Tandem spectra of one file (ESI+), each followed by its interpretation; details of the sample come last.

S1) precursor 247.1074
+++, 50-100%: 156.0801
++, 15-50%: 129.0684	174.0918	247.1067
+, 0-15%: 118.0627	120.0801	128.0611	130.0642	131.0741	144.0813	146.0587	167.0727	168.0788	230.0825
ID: Ion C13H15N2O3+, likely [M+H]+ of C13H14N2O3; structure open. Confidence 0.94. Retention 78 s.
Structure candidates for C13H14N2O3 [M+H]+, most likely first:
- O=C(O)C1Cc2c([nH]c3ccccc23)C(CO)N1: 50%
- O=C(O)C1Cc2c([nH]c3ccccc23)CN1CO: 4%
- N-Acetyltryptophan, CC(=O)NC(Cc1c[nH]c2ccccc12)C(=O)O: 3%
- not listed: 43%
Assigned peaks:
- m/z 129.0684 C10H9+
- m/z 130.0642 C9H8N+
- m/z 144.0813 C10H10N+
- m/z 146.0587 C9H8NO+
- m/z 156.0801 C11H10N+
- m/z 168.0788 C9H12O3+•
- m/z 174.0918 C11H12NO+
- m/z 247.1067 precursor

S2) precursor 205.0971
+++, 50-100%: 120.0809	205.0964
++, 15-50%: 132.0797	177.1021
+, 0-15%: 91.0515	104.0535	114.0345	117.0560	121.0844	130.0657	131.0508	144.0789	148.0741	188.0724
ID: Composition C11H13N2O2+; not identified further. Likely class: Carboxylic acids and derivatives. May be an in-source fragment. Confidence 1.00. Retention 81 s.
Assigned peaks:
- m/z 130.0657 C9H8N+
- m/z 132.0797 C9H10N+
- m/z 177.1021 C10H13N2O+
- m/z 205.0964 precursor

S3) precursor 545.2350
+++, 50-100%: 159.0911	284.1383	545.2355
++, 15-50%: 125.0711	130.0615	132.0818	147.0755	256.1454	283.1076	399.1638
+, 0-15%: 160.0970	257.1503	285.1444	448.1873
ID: Ion C25H33N6O8+, likely [M+H]+ of C25H32N6O8; structure open. Likely class: Polypeptides. Confidence 0.97. Retention 83 s.
Structure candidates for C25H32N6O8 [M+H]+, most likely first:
- NC(=O)CCC(NC(=O)C(CC(=O)O)NC(=O)C(Cc1c[nH]c2ccccc12)NC(=O)C1CCCN1)C(=O)O (in silico): 21%
- not listed: 79%
Assigned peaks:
- m/z 125.0711 C6H9N2O+
- m/z 130.0615 C4H8N3O2+
- m/z 147.0755 C5H11N2O3+
- m/z 159.0911 C10H11N2+
- m/z 283.1076 C16H15N2O3+
- m/z 284.1383 C16H18N3O2+
- m/z 448.1873 C23H24N6O4+•
- m/z 545.2355 precursor

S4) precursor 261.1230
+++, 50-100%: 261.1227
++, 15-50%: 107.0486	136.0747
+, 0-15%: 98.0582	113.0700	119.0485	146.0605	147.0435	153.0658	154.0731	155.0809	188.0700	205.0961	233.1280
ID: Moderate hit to cyclo(tyrosyl-prolyl), c1(O)ccc(CC2N=C(O)C3CCCN3C2=O)cc1; C14H16N2O3 as [M+H]+. The formula is firmer than the structure. (Carboxylic acids and derivatives). Retention 84 s.
Assigned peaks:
- m/z 107.0486 C7H7O+
- m/z 113.0700 C5H9N2O+
- m/z 119.0485 C8H7O+
- m/z 136.0747 C8H10NO+
- m/z 147.0435 C9H7O2+
- m/z 153.0658 C7H9N2O2+
- m/z 154.0731 C7H10N2O2+•
- m/z 155.0809 C7H11N2O2+
- m/z 233.1280 C13H17N2O2+
- m/z 261.1227 precursor

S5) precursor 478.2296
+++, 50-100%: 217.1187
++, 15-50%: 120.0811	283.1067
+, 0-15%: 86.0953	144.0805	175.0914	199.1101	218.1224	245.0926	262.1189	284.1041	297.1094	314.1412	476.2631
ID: Ion C22H32N5O7+, likely [M+H]+ of C22H31N5O7; structure open. Likely class: Polypeptides. Confidence 0.93. Retention 90 s.
Structure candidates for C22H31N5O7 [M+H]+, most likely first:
- CC(O)C(NC(=O)C1CCCN1C(=O)C(CC(N)=O)NC(=O)C(N)Cc1ccccc1)C(=O)O (in silico): 20%
- not listed: 80%
Assigned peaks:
- m/z 86.0953 C5H12N+
- m/z 144.0805 C10H10N+
- m/z 217.1187 C9H17N2O4+
- m/z 245.0926 C13H13N2O3+
- m/z 262.1189 C13H16N3O3+
- m/z 283.1067 C16H15N2O3+

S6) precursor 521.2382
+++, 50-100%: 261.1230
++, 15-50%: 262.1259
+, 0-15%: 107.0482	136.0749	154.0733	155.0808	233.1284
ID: Composition C28H33N4O6+; not identified further. Confidence 1.00. Retention 91 s.
Assigned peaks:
- m/z 107.0482 C7H7O+
- m/z 136.0749 C8H10NO+
- m/z 155.0808 C7H11N2O2+
- m/z 261.1230 C14H17N2O3+

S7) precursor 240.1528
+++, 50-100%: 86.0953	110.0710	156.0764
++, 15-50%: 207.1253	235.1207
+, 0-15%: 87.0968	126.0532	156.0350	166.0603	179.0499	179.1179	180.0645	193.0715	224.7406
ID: Unassigned. Retention 98 s.

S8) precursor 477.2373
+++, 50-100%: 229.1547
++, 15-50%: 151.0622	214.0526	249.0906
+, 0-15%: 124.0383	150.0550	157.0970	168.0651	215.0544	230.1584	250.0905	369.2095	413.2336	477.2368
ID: Composition C20H37N4O7S+; not identified further. Likely class: Polypeptides. Confidence 0.95. Retention 100 s.
Assigned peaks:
- m/z 150.0550 C8H8NO2+
- m/z 157.0970 C7H13N2O2+
- m/z 168.0651 C8H10NO3+
- m/z 214.0526 C9H12NO3S+
- m/z 229.1547 C11H21N2O3+
- m/z 477.2368 precursor

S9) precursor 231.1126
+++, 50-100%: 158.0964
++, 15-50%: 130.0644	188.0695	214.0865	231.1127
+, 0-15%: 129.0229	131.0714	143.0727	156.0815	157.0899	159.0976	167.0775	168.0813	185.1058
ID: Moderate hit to Tetrahydroharman-3-carboxylic acid, CC1NC(C(=O)O)Cc2c1[nH]c1ccccc21; C13H14N2O2 as [M+H]+. The formula is firmer than the structure. Retention 103 s.
Assigned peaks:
- m/z 130.0644 C9H8N+
- m/z 143.0727 C10H9N+•
- m/z 156.0815 C11H10N+
- m/z 158.0964 C11H12N+
- m/z 168.0813 C12H10N+
- m/z 185.1058 C12H13N2+
- m/z 188.0695 C11H10NO2+
- m/z 214.0865 C13H12NO2+
- m/z 231.1127 precursor

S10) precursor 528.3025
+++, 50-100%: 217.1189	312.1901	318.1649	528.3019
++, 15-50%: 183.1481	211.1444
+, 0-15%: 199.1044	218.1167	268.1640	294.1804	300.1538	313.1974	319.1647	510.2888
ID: Ion C24H42N5O8+, likely [M+H]+ of C24H41N5O8; structure open. Likely class: Polypeptides. Confidence 0.96. Retention 105 s.
Structure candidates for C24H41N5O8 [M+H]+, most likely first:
- CC(C)CC(NC(=O)C1CCCN1)C(=O)NC(C(=O)N1CCCC1C(=O)NC(C(=O)O)C(C)O)C(C)O (in silico): 13%
- CCC(C)C(NC(=O)C1CCCN1)C(=O)NC(C(=O)N1CCCC1C(=O)NC(C(=O)O)C(C)O)C(C)O (in silico): 5%
- not listed: 82%
Assigned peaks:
- m/z 183.1481 C10H19N2O+
- m/z 199.1044 C4H15N4O5+
- m/z 211.1444 C11H19N2O2+
- m/z 217.1189 C9H17N2O4+
- m/z 218.1167 C13H16NO2+
- m/z 268.1640 C13H22N3O3+
- m/z 294.1804 C15H24N3O3+
- m/z 300.1538 C13H22N3O5+
- m/z 312.1901 C15H26N3O4+
- m/z 313.1974 C12H29N2O7+
- m/z 318.1649 C13H24N3O6+
- m/z 319.1647 C17H23N2O4+
- m/z 510.2888 C24H40N5O7+
- m/z 528.3019 precursor

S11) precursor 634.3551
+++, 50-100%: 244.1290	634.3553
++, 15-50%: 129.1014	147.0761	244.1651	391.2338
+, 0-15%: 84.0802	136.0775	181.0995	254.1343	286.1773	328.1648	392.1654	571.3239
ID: Ion C30H48N7O8+, likely [M+H]+ of C30H47N7O8; structure open. Likely class: Carboxylic acids and derivatives. Confidence 0.94. Retention 108 s.
Structure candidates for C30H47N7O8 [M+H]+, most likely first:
- CC(C)C(NC(=O)C(CCCCN)NC(=O)C(N)Cc1ccc(O)cc1)C(=O)N1CCCC1C(=O)NC(CCC(N)=O)C(=O)O (in silico): 12%
- CC(C)C(NC(=O)C(Cc1ccc(O)cc1)NC(=O)C(N)CCCCN)C(=O)N1CCCC1C(=O)NC(CCC(N)=O)C(=O)O (in silico): 3%
- not listed: 85%
Assigned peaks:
- m/z 84.0802 C5H10N+
- m/z 129.1014 C6H13N2O+
- m/z 147.0761 C5H11N2O3+
- m/z 181.0995 C14H13+
- m/z 244.1651 C11H22N3O3+
- m/z 328.1648 C18H22N3O3+
- m/z 392.1654 C16H22N7O5+
- m/z 571.3239 C29H43N6O6+
- m/z 634.3553 precursor

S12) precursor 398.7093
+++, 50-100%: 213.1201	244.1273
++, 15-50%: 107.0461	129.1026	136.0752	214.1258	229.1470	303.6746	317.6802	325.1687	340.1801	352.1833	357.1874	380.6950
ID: Unknown. Retention 108 s.

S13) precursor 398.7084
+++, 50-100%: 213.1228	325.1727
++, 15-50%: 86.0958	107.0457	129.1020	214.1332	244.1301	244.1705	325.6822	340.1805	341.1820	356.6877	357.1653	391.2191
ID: Unknown. Retention 111 s.

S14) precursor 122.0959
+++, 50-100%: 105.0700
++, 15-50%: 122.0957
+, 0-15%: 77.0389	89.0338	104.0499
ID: Composition C8H12N+; not identified further. Confidence 1.00. Retention 117 s.
Assigned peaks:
- m/z 77.0389 C6H5+
- m/z 105.0700 C8H9+
- m/z 122.0957 precursor

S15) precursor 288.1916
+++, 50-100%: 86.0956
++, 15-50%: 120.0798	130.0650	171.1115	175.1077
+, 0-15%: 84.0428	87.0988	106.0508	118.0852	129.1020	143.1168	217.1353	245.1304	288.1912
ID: Ion C13H26N3O4+, likely [M+H]+ of C13H25N3O4; structure open. Likely class: Polypeptides. Confidence 0.97. Retention 126 s.
Structure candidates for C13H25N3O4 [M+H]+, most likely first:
- Leu-Gly-Val, CC(C)CC(N)C(=O)NCC(=O)NC(C(=O)O)C(C)C: 28%
- Ile-Gly-Val, CCC(C)C(N)C(=O)NCC(=O)NC(C(=O)O)C(C)C: 17%
- not listed: 55%
Assigned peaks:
- m/z 86.0956 C5H12N+
- m/z 106.0508 C3H8NO3+
- m/z 118.0852 C5H12NO2+
- m/z 129.1020 C6H13N2O+
- m/z 130.0650 C9H8N+
- m/z 143.1168 C7H15N2O+
- m/z 171.1115 C8H15N2O2+
- m/z 175.1077 C7H15N2O3+
- m/z 288.1912 precursor

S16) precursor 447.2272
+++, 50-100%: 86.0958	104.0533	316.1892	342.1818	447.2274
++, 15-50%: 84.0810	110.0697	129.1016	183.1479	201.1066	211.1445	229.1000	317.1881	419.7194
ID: Ion C19H35N4O6S+, likely [M+H]+ of C19H34N4O6S; structure open. Confidence 0.98. Retention 130 s.
Assigned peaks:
- m/z 84.0810 C5H10N+
- m/z 86.0958 C5H12N+
- m/z 104.0533 C4H10NS+
- m/z 129.1016 C6H13N2O+
- m/z 183.1479 C10H19N2O+
- m/z 201.1066 C9H17N2OS+
- m/z 211.1445 C11H19N2O2+
- m/z 317.1881 C15H29N2O3S+
- m/z 447.2274 precursor

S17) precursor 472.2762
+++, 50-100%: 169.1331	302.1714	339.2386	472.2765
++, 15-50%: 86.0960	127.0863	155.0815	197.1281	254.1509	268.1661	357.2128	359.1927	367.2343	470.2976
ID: Ion C21H38N5O7+, likely [M+H]+ of C21H37N5O7; structure open. Confidence 0.95. Retention 135 s.
Assigned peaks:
- m/z 86.0960 C5H12N+
- m/z 127.0863 C6H11N2O+
- m/z 155.0815 C7H11N2O2+
- m/z 169.1331 C9H17N2O+
- m/z 197.1281 C10H17N2O2+
- m/z 302.1714 C13H24N3O5+
- m/z 357.2128 C16H29N4O5+
- m/z 359.1927 C15H27N4O6+
- m/z 367.2343 C18H31N4O4+
- m/z 472.2765 precursor

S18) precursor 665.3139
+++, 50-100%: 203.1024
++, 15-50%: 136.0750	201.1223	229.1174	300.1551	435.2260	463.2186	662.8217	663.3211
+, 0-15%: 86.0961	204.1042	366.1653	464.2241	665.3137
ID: Ion C30H45N6O11+, likely [M+H]+ of C30H44N6O11; structure open. Confidence 0.94. Retention 137 s.
Assigned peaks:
- m/z 86.0961 C5H12N+
- m/z 136.0750 C8H10NO+
- m/z 201.1223 C9H17N2O3+
- m/z 300.1551 C13H22N3O5+
- m/z 366.1653 C17H24N3O6+
- m/z 665.3137 precursor

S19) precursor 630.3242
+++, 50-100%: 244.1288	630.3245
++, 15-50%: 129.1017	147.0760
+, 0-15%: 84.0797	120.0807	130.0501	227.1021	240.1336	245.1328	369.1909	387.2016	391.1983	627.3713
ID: Ion C30H44N7O8+, likely [M+H]+ of C30H43N7O8; structure open. Confidence 0.94. Retention 141 s.
Structure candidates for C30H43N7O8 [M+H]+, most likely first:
- NCCCCC(NC(=O)C1CCC(=O)N1)C(=O)NC(Cc1ccccc1)C(=O)N1CCCC1C(=O)NC(CCC(N)=O)C(=O)O (in silico): 23%
- not listed: 77%
Assigned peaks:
- m/z 84.0797 C5H10N+
- m/z 129.1017 C6H13N2O+
- m/z 130.0501 C5H8NO3+
- m/z 147.0760 C5H11N2O3+
- m/z 240.1336 C11H18N3O3+
- m/z 630.3245 precursor

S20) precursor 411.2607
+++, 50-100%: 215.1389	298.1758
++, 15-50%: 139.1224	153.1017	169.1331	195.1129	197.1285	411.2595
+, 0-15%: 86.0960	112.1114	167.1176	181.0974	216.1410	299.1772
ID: Ion C20H35N4O5+, likely [M+H]+ of C20H34N4O5; structure open. Confidence 0.93. Retention 145 s.
Assigned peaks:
- m/z 86.0960 C5H12N+
- m/z 112.1114 C7H14N+
- m/z 139.1224 C8H15N2+
- m/z 153.1017 C8H13N2O+
- m/z 167.1176 C9H15N2O+
- m/z 169.1331 C9H17N2O+
- m/z 181.0974 C9H13N2O2+
- m/z 195.1129 C10H15N2O2+
- m/z 197.1285 C10H17N2O2+
- m/z 215.1389 C10H19N2O3+
- m/z 298.1758 C14H24N3O4+
- m/z 411.2595 precursor

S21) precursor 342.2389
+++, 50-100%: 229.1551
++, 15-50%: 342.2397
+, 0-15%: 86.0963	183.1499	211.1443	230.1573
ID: diprotin A, C17H31N3O4, [M+H]+, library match (level 2). SMILES CCC(C)C(N)C(=O)N1CCCC1C(=O)NC(C(=O)O)C(C)CC No standard was run, so an isomer is possible. Compound class: Carboxylic acids and derivatives. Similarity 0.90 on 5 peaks. Retention 146 s.
Assigned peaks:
- m/z 86.0963 C5H12N+
- m/z 183.1499 C10H19N2O+
- m/z 211.1443 C11H19N2O2+
- m/z 229.1551 C11H21N2O3+
- m/z 342.2397 precursor

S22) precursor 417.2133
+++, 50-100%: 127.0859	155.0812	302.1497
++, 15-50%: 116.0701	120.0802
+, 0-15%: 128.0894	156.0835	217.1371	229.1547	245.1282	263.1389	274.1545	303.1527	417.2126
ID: Ion C21H29N4O5+, likely [M+H]+ of C21H28N4O5; structure open. Likely class: Polypeptides. Confidence 0.97. Retention 147 s.
Structure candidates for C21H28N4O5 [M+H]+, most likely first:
- NCC(=O)N1CCCC1C(=O)NC(Cc1ccccc1)C(=O)N1CCCC1C(=O)O (in silico): 21%
- not listed: 79%
Assigned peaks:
- m/z 116.0701 C5H10NO2+
- m/z 127.0859 C6H11N2O+
- m/z 155.0812 C7H11N2O2+
- m/z 229.1547 C11H21N2O3+
- m/z 263.1389 C14H19N2O3+
- m/z 274.1545 C15H20N3O2+
- m/z 302.1497 C16H20N3O3+
- m/z 417.2126 precursor

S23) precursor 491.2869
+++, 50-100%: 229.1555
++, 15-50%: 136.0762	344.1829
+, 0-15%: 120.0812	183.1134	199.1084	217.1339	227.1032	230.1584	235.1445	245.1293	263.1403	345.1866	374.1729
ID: Ion C25H39N4O6+, likely [M+H]+ of C25H38N4O6; structure open. Likely class: Carboxylic acids and derivatives. Confidence 0.96. Retention 151 s.
Structure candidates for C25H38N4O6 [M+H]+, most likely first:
- tyrosyl-l-valyl-l-prolyl-l-leucine, CC(C)CC(NC(=O)C1CCCN1C(=O)C(NC(=O)C(N)Cc1ccc(O)cc1)C(C)C)C(=O)O: 36%
- CCC(C)C(NC(=O)C1CCCN1C(=O)C(NC(=O)C(N)Cc1ccc(O)cc1)C(C)C)C(=O)O (in silico): 10%
- not listed: 54%
Assigned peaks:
- m/z 136.0762 C8H10NO+
- m/z 199.1084 C9H15N2O3+
- m/z 217.1339 C13H17N2O+
- m/z 227.1032 C10H15N2O4+
- m/z 229.1555 C11H21N2O3+
- m/z 235.1445 C13H19N2O2+
- m/z 245.1293 C14H17N2O2+

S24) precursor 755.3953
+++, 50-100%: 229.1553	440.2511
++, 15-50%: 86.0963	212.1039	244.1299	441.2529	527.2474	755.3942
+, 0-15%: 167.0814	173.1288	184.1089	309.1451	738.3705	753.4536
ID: Ion C33H55N8O12+, likely [M+H]+ of C33H54N8O12; structure open. Confidence 0.95. Retention 152 s.
Assigned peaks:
- m/z 86.0963 C5H12N+
- m/z 167.0814 C8H11N2O2+
- m/z 173.1288 C8H17N2O2+
- m/z 229.1553 C11H21N2O3+
- m/z 738.3705 C33H52N7O12+
- m/z 755.3942 precursor

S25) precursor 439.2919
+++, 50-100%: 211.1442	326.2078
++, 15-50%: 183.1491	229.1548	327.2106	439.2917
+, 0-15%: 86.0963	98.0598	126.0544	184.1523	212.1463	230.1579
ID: Ion C22H39N4O5+, likely [M+H]+ of C22H38N4O5; structure open. Likely class: Polypeptides. Confidence 1.00. Retention 152 s.
Structure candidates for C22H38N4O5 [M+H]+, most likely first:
- CC(C)CC(N)C(=O)N1CCCC1C(=O)N1CCCC1C(=O)NC(CC(C)C)C(=O)O: 9%
- CCC(C)C(N)C(=O)N1CCCC1C(=O)N1CCCC1C(=O)NC(CC(C)C)C(=O)O (in silico): 7%
- CCC(C)C(NC(=O)C1CCCN1C(=O)C1CCCN1C(=O)C(N)CC(C)C)C(=O)O (in silico): 4%
- CCC(C)C(N)C(=O)N1CCCC1C(=O)N1CCCC1C(=O)NC(C(=O)O)C(C)CC (in silico): 4%
- not listed: 76%
Assigned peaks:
- m/z 86.0963 C5H12N+
- m/z 98.0598 C5H8NO+
- m/z 126.0544 C6H8NO2+
- m/z 183.1491 C10H19N2O+
- m/z 211.1442 C11H19N2O2+
- m/z 229.1548 C11H21N2O3+
- m/z 326.2078 C16H28N3O4+
- m/z 439.2917 precursor

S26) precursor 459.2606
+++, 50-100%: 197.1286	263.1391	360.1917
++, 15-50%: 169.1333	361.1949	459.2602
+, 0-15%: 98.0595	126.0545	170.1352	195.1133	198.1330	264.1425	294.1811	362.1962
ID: Ion C24H35N4O5+, likely [M+H]+ of C24H34N4O5; structure open. Likely class: Polypeptides. Confidence 1.00. Retention 152 s.
Structure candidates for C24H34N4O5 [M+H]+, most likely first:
- CC(C)C(N)C(=O)N1CCCC1C(=O)N1CCCC1C(=O)NC(Cc1ccccc1)C(=O)O (in silico): 23%
- not listed: 77%
Assigned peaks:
- m/z 98.0595 C5H8NO+
- m/z 126.0545 C6H8NO2+
- m/z 169.1333 C9H17N2O+
- m/z 197.1286 C10H17N2O2+
- m/z 263.1391 C14H19N2O3+
- m/z 360.1917 C19H26N3O4+
- m/z 459.2602 precursor

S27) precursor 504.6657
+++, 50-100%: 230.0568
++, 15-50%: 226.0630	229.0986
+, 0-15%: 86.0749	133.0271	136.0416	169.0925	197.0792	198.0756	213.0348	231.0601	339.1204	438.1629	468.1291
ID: No annotation. Retention 156 s.

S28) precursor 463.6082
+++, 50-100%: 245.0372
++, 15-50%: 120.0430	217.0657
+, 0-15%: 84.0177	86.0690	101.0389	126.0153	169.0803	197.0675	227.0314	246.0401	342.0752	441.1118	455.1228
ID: Not annotated. Retention 159 s.

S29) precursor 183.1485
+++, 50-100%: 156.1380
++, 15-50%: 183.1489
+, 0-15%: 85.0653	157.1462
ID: Ion C10H19N2O+, likely [M+H]+ of C10H18N2O; structure open. Confidence 0.96. Retention 166 s.
Assigned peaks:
- m/z 85.0653 C5H9O+
- m/z 156.1380 C9H18NO+
- m/z 183.1489 precursor

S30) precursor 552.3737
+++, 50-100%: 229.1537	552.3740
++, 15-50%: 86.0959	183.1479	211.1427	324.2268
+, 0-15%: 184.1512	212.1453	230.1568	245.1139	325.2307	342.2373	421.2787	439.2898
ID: Ion C28H50N5O6+, likely [M+H]+ of C28H49N5O6; structure open. Likely class: Carboxylic acids and derivatives. Confidence 0.98. Retention 166 s.
Structure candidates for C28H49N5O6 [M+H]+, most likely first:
- CC(C)CC(N)C(=O)N1CCCC1C(=O)NC(CC(C)C)C(=O)N1CCCC1C(=O)NC(CC(C)C)C(=O)O: 33%
- CCC(C)C(N)C(=O)N1CCCC1C(=O)NC(C(=O)N1CCCC1C(=O)NC(C(=O)O)C(C)CC)C(C)CC (in silico): 10%
- not listed: 57%
Assigned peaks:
- m/z 86.0959 C5H12N+
- m/z 183.1479 C10H19N2O+
- m/z 211.1427 C11H19N2O2+
- m/z 229.1537 C11H21N2O3+
- m/z 324.2268 C17H30N3O3+
- m/z 342.2373 C17H32N3O4+
- m/z 439.2898 C22H39N4O5+
- m/z 552.3740 precursor

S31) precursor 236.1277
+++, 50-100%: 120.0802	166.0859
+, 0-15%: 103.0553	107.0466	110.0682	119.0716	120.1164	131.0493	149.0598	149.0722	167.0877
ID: Putatively Phe-C4:0 (C13H17NO3, [M+H]+): CCCC(=O)NC(Cc1ccccc1)C(=O)O. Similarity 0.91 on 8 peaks. Retention 170 s.
Assigned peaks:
- m/z 131.0493 C9H7O+
- m/z 149.0598 C9H9O2+ (piece *C(Cc1ccccc1)C(=O)O)
- m/z 166.0859 C9H12NO2+ (piece *NC(Cc1ccccc1)C(=O)O)

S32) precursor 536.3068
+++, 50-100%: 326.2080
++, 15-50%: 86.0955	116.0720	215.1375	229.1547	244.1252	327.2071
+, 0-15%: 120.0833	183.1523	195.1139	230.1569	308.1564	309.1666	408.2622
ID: Composition C26H42N5O7+; not identified further. Confidence 0.95. Retention 170 s.
Assigned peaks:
- m/z 86.0955 C5H12N+
- m/z 215.1375 C10H19N2O3+
- m/z 229.1547 C11H21N2O3+
- m/z 244.1252 C5H18N5O6+
- m/z 308.1564 C10H22N5O6+
- m/z 327.2071 C20H27N2O2+

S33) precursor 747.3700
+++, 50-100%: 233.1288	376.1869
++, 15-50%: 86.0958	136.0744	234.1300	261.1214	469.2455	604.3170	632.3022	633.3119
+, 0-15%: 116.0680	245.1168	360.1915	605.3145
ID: Ion C39H51N6O9+, likely [M+H]+ of C39H50N6O9; structure open. Likely class: Polypeptides. Confidence 0.93. Retention 175 s.
Structure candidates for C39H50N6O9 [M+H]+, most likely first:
- CC(C)CC(NC(=O)C(Cc1ccccc1)NC(=O)C1CCC(=O)N1)C(=O)N1CCCC1C(=O)NC(Cc1ccc(O)cc1)C(=O)N1CCCC1C(=O)O (in silico): 18%
- not listed: 82%
Assigned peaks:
- m/z 86.0958 C5H12N+
- m/z 136.0744 C8H10NO+
- m/z 233.1288 C13H17N2O2+
- m/z 245.1168 C15H17O3+
- m/z 360.1915 C19H26N3O4+
- m/z 632.3022 C34H42N5O7+

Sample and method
Species named by the depositors: Homo sapiens
MS platform: maXis
Method: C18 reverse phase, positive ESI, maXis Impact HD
Extract: SPE, 100% methanol elution
Setting: aerobic
Medium: tryptic soy broth
Strain: Streptococcus cristatus F0329
Material: culture supernatant
Dataset: HMP cultures full set
